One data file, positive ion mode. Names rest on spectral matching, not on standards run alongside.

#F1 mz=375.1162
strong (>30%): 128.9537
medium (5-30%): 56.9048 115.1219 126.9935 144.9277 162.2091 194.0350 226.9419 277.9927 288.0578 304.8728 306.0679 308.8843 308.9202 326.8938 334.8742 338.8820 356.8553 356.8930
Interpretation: Unknown. Eluted at 1148 s. CE 35.

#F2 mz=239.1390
strong (>30%): 193.1337 [C11H17N2O+] 239.1391 [C12H19N2O3+ precursor]
medium (5-30%): 56.0503 [C3H6N+] 148.1122 [C10H14N+] 164.1070 [C10H14NO+] 164.9207 165.1390 [C10H17N2+] 166.1229 [C10H16NO+] 176.1073 [C11H14NO+] 192.9896 194.9403 210.9211 212.1279 [C11H18NO3+] 212.9381 215.1530 215.1657 221.1289 [C12H17N2O2+] 230.9485
weak (<5%): 70.1038 172.9586 212.9139 220.9205
Interpretation: The ion is C12H19N2O3+. Eluted at 1149 s. CE 35.

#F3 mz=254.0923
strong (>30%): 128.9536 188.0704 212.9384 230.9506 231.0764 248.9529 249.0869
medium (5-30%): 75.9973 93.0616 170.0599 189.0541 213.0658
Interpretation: Not annotated. Eluted at 1151 s. CE 35.

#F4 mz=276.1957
strong (>30%): 234.1852 [C15H24NO+] 276.1957 [C17H26NO2+ precursor]
medium (5-30%): 57.0707 [C4H9+] 161.0961 [C11H13O+] 177.1275 [C12H17O+] 217.1588 [C15H21O+] 220.1333 [C13H18NO2+] 233.1899 [C16H25O+] 252.9244
weak (<5%): 163.1117 178.1225 203.1067 218.9601 259.1689 270.9350
Interpretation: The ion is C17H26NO2+. Eluted at 1151 s. CE 35.
Chance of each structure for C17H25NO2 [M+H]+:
0.10 CC(C)(C)c1cc(C2CC(=O)N2)cc(C(C)(C)C)c1O (in silico)
0.03 3-(3,5-ditert-butyl-2-hydroxyphenyl)prop-2-enamide, CC(C)(C)c1cc(C=CC(N)=O)c(O)c(C(C)(C)C)c1
0.87 none of these

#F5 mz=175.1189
strong (>30%): 60.0564 70.0659 [C4H8N+] 116.0709 [C5H10NO2+] 175.1190 [C6H15N4O2+ precursor]
medium (5-30%): 112.0873 [C5H10N3+] 130.0977 [C5H12N3O+] 158.0926 [C6H12N3O2+]
weak (<5%): 72.0815 [C4H10N+] 157.1087 [C6H13N4O+]
Interpretation: Arginine, C6H14N4O2, [M+H]+, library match (level 2). SMILES C(CNC(=N)N)CC(N)C(=O)O. Compound class: Organic acids and derivatives / Carboxylic acids and derivatives. Eluted at 1156 s. CE 35.

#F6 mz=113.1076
strong (>30%): 70.0659 [C4H8N+] 96.0813 [C6H10N+] 113.1077 [C6H13N2+ precursor]
medium (5-30%): 58.0659 [C3H8N+] 72.0815 [C4H10N+]
weak (<5%): 56.0502 79.0548 81.0579 94.0657
Interpretation: Likely formula C6H12N2 ([M+H]+, ion C6H13N2+). Eluted at 1156 s. CE 35.

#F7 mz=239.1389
strong (>30%): 193.1336 [C11H17N2O+] 239.1389 [C12H19N2O3+ precursor]
medium (5-30%): 56.0502 [C3H6N+] 148.1120 [C10H14N+] 164.1071 [C10H14NO+] 164.9206 165.1384 [C10H17N2+] 176.1070 [C11H14NO+] 210.9220 212.1282 [C11H18NO3+] 212.9133 221.1285 [C12H17N2O2+] 230.9487
weak (<5%): 89.0600 110.0603 [C6H8NO+] 166.1228 172.9582 192.9892 194.9402 211.0002 212.9381 220.9192
Interpretation: The ion is C12H19N2O3+. Eluted at 1160 s. CE 35.

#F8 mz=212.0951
strong (>30%): 212.0952 [C7H18NO4S+ precursor]
medium (5-30%): 72.0815 [C4H10N+] 90.0919 [C4H12NO+] 123.0113 [C3H7O3S+]
weak (<5%): 58.0659 [C3H8N+] 59.0500 [C3H7O+] 70.0659 [C4H8N+] 95.0497 [C6H7O+] 141.0006 141.0219 [C3H9O4S+] 168.0689 [C5H14NO3S+] 170.9254 188.9360
Interpretation: The ion is C7H18NO4S+. Likely class: Organic sulfonic acids and derivatives. Eluted at 1161 s. CE 35.
Chance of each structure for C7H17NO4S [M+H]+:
0.29 C[N+](C)(CCO)CCCS(=O)(=O)[O-]
0.71 none of these

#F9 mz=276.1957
strong (>30%): 234.1852 [C15H24NO+] 276.1957 [C17H26NO2+ precursor]
medium (5-30%): 57.0707 [C4H9+] 161.0962 [C11H13O+] 177.1274 [C12H17O+] 217.1587 [C15H21O+] 220.1331 [C13H18NO2+] 233.1900 [C16H25O+] 252.9243
weak (<5%): 163.1120 178.1227 203.1066 [C13H15O2+] 253.0586 259.1690 270.9340
Interpretation: The ion is C17H26NO2+. Eluted at 1163 s. CE 35.
Chance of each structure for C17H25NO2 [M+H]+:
0.10 CC(C)(C)c1cc(C2CC(=O)N2)cc(C(C)(C)C)c1O (in silico)
0.03 3-(3,5-ditert-butyl-2-hydroxyphenyl)prop-2-enamide, CC(C)(C)c1cc(C=CC(N)=O)c(O)c(C(C)(C)C)c1
0.87 none of these

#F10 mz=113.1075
strong (>30%): 70.0658 [C4H8N+] 96.0813 [C6H10N+] 113.1076 [C6H13N2+ precursor]
medium (5-30%): 58.0659 [C3H8N+] 72.0814 [C4H10N+]
weak (<5%): 56.0503 79.0548
Interpretation: The ion is C6H13N2+. Eluted at 1167 s. CE 35.

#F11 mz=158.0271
strong (>30%): 95.0496 [C6H7O+] 105.0451 141.0005 [C6H5O2S+]
medium (5-30%): 77.0392 [C6H5+ phenyl]
weak (<5%): 72.0815 158.0272 [C6H8NO2S+ precursor]
Interpretation: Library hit: Benzenesulfonamide; C6H7NO2S; [M+H]+; S(=N)(=O)(O)c1ccccc1. Eluted at 1167 s. CE 35.

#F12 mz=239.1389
strong (>30%): 193.1337 [C11H17N2O+] 239.1389 [C12H19N2O3+ precursor]
medium (5-30%): 56.0503 [C3H6N+] 62.9826 148.1123 [C10H14N+] 164.9206 165.1386 [C10H17N2+] 166.1237 [C10H16NO+] 172.9591 176.1071 [C11H14NO+] 194.1174 [C11H16NO2+] 194.9408 210.9211 211.0002 212.1283 [C11H18NO3+] 221.1281 230.9485
weak (<5%): 157.0199 164.1074 [C10H14NO+] 170.9253 192.9896 212.9143
Interpretation: The ion is C12H19N2O3+. Eluted at 1171 s. CE 35.

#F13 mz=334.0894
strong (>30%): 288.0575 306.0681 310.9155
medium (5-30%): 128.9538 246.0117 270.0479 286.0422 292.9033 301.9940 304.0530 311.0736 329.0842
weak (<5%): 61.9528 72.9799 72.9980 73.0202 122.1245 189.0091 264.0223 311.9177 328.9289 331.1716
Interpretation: No annotation. Eluted at 1173 s. CE 35.

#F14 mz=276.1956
strong (>30%): 234.1853 [C15H24NO+] 276.1959 [C17H26NO2+ precursor]
medium (5-30%): 57.0707 [C4H9+] 161.0963 [C11H13O+] 177.1276 [C12H17O+] 217.1589 [C15H21O+] 220.1335 [C13H18NO2+] 233.1902 [C16H25O+] 252.9245 259.1694 [C17H23O2+]
weak (<5%): 163.1118 [C11H15O+] 178.1227 203.1068 [C13H15O2+] 219.2576 253.0583 270.9349
Interpretation: The ion is C17H26NO2+. Eluted at 1174 s. CE 35.
Chance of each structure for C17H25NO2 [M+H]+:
0.10 CC(C)(C)c1cc(C2CC(=O)N2)cc(C(C)(C)C)c1O (in silico)
0.03 3-(3,5-ditert-butyl-2-hydroxyphenyl)prop-2-enamide, CC(C)(C)c1cc(C=CC(N)=O)c(O)c(C(C)(C)C)c1
0.87 none of these

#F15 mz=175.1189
strong (>30%): 60.0564 70.0658 [C4H8N+] 116.0709 [C5H10NO2+] 175.1190 [C6H15N4O2+ precursor]
medium (5-30%): 112.0873 [C5H10N3+] 130.0977 [C5H12N3O+] 158.0925 [C6H12N3O2+]
weak (<5%): 72.0815 [C4H10N+] 157.1085 [C6H13N4O+]
Interpretation: Level 2: Arginine | C6H14N4O2 | [M+H]+ | C(CCNC(=N)N)C(N)C(=O)O. (Organic acids and derivatives / Carboxylic acids and derivatives). Eluted at 1178 s. CE 35.

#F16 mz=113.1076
strong (>30%): 70.0659 [C4H8N+] 96.0813 [C6H10N+] 113.1077 [C6H13N2+ precursor]
medium (5-30%): 56.0503 [C3H6N+] 58.0660 [C3H8N+] 72.0815 [C4H10N+]
weak (<5%): 79.0549 81.0579 94.0657
Interpretation: The ion is C6H13N2+. Eluted at 1178 s. CE 35.

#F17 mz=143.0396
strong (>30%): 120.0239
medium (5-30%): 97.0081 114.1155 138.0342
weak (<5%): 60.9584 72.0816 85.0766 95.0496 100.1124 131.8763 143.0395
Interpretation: No confident match or formula. Eluted at 1179 s. CE 35.

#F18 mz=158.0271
strong (>30%): 95.0497 [C6H7O+] 105.0452 141.0005 [C6H5O2S+]
medium (5-30%): 77.0393 [C6H5+ phenyl]
weak (<5%): 72.0815 152.9740 158.0271 [C6H8NO2S+ precursor]
Interpretation: Level 2: Benzenesulfonamide | C6H7NO2S | [M+H]+ | N=S(=O)(O)c1ccccc1. Eluted at 1179 s. CE 35.

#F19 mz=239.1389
strong (>30%): 193.1339 [C11H17N2O+] 239.1389 [C12H19N2O3+ precursor]
medium (5-30%): 56.0504 [C3H6N+] 148.1122 [C10H14N+] 164.9207 165.1387 [C10H17N2+] 166.1229 [C10H16NO+] 176.1071 [C11H14NO+] 194.9410 210.9207 212.1281 [C11H18NO3+] 219.1171 221.1287 [C12H17N2O2+] 230.9488
weak (<5%): 123.1171 [C9H15+] 150.1280 [C10H16N+] 164.1069 [C10H14NO+] 194.1179 [C11H16NO2+] 210.9995 212.9141 212.9390 212.9510
Interpretation: The ion is C12H19N2O3+. Eluted at 1183 s. CE 35.

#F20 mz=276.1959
strong (>30%): 234.1851 [C15H24NO+] 276.1956 [C17H26NO2+ precursor]
medium (5-30%): 57.0707 [C4H9+] 161.0961 [C11H13O+] 177.1274 [C12H17O+] 217.1587 [C15H21O+] 220.1334 [C13H18NO2+] 233.1900 [C16H25O+] 252.9244
weak (<5%): 163.1118 178.1227 203.1068 259.1694 [C17H23O2+] 270.9341
Interpretation: The ion is C17H26NO2+. Eluted at 1185 s. CE 35.
Chance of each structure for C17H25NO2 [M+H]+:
0.10 CC(C)(C)c1cc(C2CC(=O)N2)cc(C(C)(C)C)c1O (in silico)
0.03 3-(3,5-ditert-butyl-2-hydroxyphenyl)prop-2-enamide, CC(C)(C)c1cc(C=CC(N)=O)c(O)c(C(C)(C)C)c1
0.87 none of these

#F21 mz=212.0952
strong (>30%): 212.0952 [C7H18NO4S+ precursor]
medium (5-30%): 72.0815 [C4H10N+] 90.0919 [C4H12NO+] 123.0113 [C3H7O3S+]
weak (<5%): 58.0659 [C3H8N+] 59.0500 [C3H7O+] 70.0659 [C4H8N+] 95.0496 [C6H7O+] 141.0006 141.0217 [C3H9O4S+] 168.0689 [C5H14NO3S+] 170.9255 188.9361
Interpretation: The ion is C7H18NO4S+. Likely class: Organic sulfonic acids and derivatives. Eluted at 1185 s. CE 35.
Chance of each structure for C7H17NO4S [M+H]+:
0.30 C[N+](C)(CCO)CCCS(=O)(=O)[O-]
0.70 none of these

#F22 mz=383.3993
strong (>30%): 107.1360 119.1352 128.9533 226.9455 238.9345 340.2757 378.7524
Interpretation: No annotation. Eluted at 1186 s. CE 35.

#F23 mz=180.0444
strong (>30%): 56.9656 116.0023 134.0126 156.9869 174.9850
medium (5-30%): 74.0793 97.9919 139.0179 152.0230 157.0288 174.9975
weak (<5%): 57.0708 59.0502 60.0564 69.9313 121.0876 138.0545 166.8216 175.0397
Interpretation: Unassigned. Eluted at 1187 s. CE 35.

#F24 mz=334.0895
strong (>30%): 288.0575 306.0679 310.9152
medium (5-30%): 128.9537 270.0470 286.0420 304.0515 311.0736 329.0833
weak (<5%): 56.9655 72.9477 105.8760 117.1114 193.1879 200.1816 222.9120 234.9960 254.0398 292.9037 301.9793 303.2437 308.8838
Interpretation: Unassigned. Eluted at 1187 s. CE 35.

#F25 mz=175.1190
strong (>30%): 60.0564 70.0659 [C4H8N+] 116.0710 [C5H10NO2+] 175.1191 [C6H15N4O2+ precursor]
medium (5-30%): 72.0816 [C4H10N+] 112.0874 [C5H10N3+] 130.0977 [C5H12N3O+] 158.0926 [C6H12N3O2+]
weak (<5%): 114.1031 [C5H12N3+] 115.0871 [C5H11N2O+] 157.1086 [C6H13N4O+]
Interpretation: Level 2: Arginine | C6H14N4O2 | [M+H]+ | N=C(N)NCCCC(N)C(=O)O. (Organic acids and derivatives / Carboxylic acids and derivatives). Eluted at 1190 s. CE 35.

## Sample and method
Acquired on: Q Exactive
This injection: treatment: 13C7,15N-labelled homarine; method: HILIC positive mode DDA; setting: Puget Sound seawater, 8 m depth, summer; latitude and longitude as deposited: 48.15 N, 123.01 W; material: marine particulate matter on filter; dose: 90 nM; time: 24 hours
Study: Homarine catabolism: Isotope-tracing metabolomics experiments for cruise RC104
